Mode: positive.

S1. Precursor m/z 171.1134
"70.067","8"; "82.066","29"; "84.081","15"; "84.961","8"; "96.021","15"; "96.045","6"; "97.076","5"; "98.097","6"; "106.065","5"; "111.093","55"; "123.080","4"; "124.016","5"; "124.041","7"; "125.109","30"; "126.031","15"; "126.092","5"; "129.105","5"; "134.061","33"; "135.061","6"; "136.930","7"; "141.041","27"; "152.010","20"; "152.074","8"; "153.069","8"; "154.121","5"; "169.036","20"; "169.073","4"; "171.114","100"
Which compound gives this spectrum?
The ion is C8H15N2O2+. Retention 0.3 min.
Annotated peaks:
70.067 = C4H8N+
82.066 = C5H8N+ (loss of C3H7NO2)
84.081 = C5H10N+ (loss of C3H5NO2)
96.021 = C5H4O2+•
96.045 = C5H6NO+ (loss of C3H9NO)
97.076 = C5H9N2+ (loss of C3H6O2)
98.097 = C6H12N+ (loss of C2H3NO2)
106.065 = C7H8N+ (loss of CH7NO2)
111.093 = C6H11N2+ (loss of C2H4O2)
125.109 = C7H13N2+ (loss of CH2O2)
126.092 = C7H12NO+ (loss of CH3NO)
171.114 = precursor

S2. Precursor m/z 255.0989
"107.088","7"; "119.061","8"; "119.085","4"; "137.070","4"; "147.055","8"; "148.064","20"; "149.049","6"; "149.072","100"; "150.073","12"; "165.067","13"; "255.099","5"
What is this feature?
The ion is C11H15N2O5+. Retention 1.4 min.
Annotated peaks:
119.061 = C7H7N2+
119.085 = C9H11+
148.064 = C8H8N2O+•
149.072 = C8H9N2O+
165.067 = C8H9N2O2+ (loss of C3H6O3)
255.099 = precursor

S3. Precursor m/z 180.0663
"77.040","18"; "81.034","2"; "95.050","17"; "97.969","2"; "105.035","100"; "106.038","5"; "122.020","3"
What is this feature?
The ion is C9H10NO3+. Class: Benzene and substituted derivatives. Retention 1.7 min.
Annotated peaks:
77.040 = C6H5+
95.050 = C6H7O+ (loss of C3H3NO2)
105.035 = C7H5O+ (loss of C2H5NO2)

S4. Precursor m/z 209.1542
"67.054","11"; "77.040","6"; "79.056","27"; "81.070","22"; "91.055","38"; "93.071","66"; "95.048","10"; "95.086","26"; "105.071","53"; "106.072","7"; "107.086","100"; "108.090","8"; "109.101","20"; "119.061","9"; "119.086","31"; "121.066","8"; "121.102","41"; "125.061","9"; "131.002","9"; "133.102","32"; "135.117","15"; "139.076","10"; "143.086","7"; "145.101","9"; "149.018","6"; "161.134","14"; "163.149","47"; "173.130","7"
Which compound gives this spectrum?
The ion is C13H21O2+. Retention 3.3 min.
Annotated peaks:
67.054 = C5H7+
77.040 = C6H5+
79.056 = C6H7+
81.070 = C6H9+
91.055 = C7H7+
93.071 = C7H9+
95.086 = C7H11+
105.071 = C8H9+
107.086 = C8H11+
109.101 = C8H13+
119.086 = C9H11+ (loss of C4H10O2)
121.066 = C8H9O+ (loss of C5H12O)
121.102 = C9H13+ (loss of C4H8O2)
125.061 = C7H9O2+ (loss of C6H12)
133.102 = C10H13+ (loss of C3H8O2)
135.117 = C10H15+ (loss of C3H6O2)
139.076 = C8H11O2+ (loss of C5H10)
143.086 = C11H11+ (loss of C2H10O2)
145.101 = C11H13+ (loss of C2H8O2)
161.134 = C12H17+ (loss of CH4O2)
163.149 = C12H19+ (loss of CH2O2)

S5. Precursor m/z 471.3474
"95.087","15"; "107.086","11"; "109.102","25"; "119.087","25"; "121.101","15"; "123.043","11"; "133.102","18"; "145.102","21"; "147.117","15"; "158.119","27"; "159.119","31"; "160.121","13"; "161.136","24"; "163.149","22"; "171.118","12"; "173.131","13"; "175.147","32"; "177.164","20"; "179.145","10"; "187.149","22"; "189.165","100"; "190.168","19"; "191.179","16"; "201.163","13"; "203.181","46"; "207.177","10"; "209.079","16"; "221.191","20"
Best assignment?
Likely formula C30H46O4 ([M+H]+, ion C30H47O4+). Class: Prenol lipids. Retention 4.7 min.
Annotated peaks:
95.087 = C7H11+
107.086 = C8H11+
109.102 = C8H13+
119.087 = C9H11+
133.102 = C10H13+
145.102 = C11H13+
147.117 = C11H15+
163.149 = C12H19+
171.118 = C13H15+
177.164 = C13H21+
179.145 = C12H19O+
187.149 = C14H19+
189.165 = C14H21+
203.181 = C15H23+
207.177 = C14H23O+
221.191 = C15H25O+

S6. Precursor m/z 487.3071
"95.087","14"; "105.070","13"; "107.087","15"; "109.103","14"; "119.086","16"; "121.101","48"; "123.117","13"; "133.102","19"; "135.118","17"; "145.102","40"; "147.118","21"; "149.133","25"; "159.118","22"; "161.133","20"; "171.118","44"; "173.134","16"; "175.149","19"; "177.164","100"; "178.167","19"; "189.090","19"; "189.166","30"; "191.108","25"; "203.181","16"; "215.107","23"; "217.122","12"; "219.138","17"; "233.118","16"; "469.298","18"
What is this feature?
The ion is C29H43O6+. Retention 5.6 min.
Annotated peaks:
95.087 = C7H11+
105.070 = C8H9+
107.087 = C8H11+
109.103 = C8H13+
119.086 = C9H11+
121.101 = C9H13+
123.117 = C9H15+
133.102 = C10H13+
135.118 = C10H15+
145.102 = C11H13+
147.118 = C11H15+
149.133 = C11H17+
159.118 = C12H15+
161.133 = C12H17+
171.118 = C13H15+
173.134 = C13H17+
175.149 = C13H19+
177.164 = C13H21+
189.166 = C14H21+
191.108 = C12H15O2+
203.181 = C15H23+
215.107 = C14H15O2+
219.138 = C14H19O2+
233.118 = C14H17O3+
469.298 = C29H41O5+ (loss of H2O)

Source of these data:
Source: Ceratotherium simum simum
MS platform: maXis
Study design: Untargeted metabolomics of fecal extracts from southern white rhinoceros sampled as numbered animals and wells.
Run details: method: C18 RP-UHPLC, positive mode, Bruker maXis Impact; material: feces; extract: methanol
Study: SD Zoo - TheWilds - Maxis
Keywords: Rhino, fecal
